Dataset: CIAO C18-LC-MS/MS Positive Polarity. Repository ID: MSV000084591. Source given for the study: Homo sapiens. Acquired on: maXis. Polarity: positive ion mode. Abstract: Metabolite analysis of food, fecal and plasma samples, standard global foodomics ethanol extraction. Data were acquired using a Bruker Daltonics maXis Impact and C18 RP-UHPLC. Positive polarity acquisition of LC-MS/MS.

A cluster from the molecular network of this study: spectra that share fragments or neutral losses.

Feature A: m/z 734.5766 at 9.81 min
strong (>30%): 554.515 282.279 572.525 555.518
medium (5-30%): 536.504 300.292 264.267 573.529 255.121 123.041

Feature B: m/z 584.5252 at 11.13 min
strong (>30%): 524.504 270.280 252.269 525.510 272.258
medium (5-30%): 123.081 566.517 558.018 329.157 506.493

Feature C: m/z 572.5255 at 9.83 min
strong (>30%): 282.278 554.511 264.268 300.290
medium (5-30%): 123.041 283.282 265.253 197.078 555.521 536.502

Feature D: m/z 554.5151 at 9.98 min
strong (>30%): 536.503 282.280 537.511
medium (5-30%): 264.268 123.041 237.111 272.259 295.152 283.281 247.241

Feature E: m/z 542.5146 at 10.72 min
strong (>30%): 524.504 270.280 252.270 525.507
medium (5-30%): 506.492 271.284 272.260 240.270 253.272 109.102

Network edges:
A - C: 162.051 (+C6H10O5)
C - D: 18.010 (+H2O)
D - E: 12.000 (+C)
B - E: 42.011 (+C2H2O)

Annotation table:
A: Main product ions: 572.525 C34H70NO5+, 554.515 C34H68NO4+, 282.279 C18H36NO+. C40H80NO10+; most likely C40H79NO10 as [M+H]+. No structure assigned.
C: Peaks explained: 554.511 C34H68NO4+, 300.290 C18H38NO2+, 282.278 C18H36NO+, 264.268 C18H34N+. Composition C34H70NO5+; not identified further.
D: Main product ions: 536.503 C34H66NO3+, 282.280 C18H36NO+, 264.268 C18H34N+. Composition C34H68NO4+; not identified further.
E: C33H68NO4+; most likely C33H67NO4 as [M+H]+. No structure assigned.
B: Composition C35H70NO5+; not identified further.
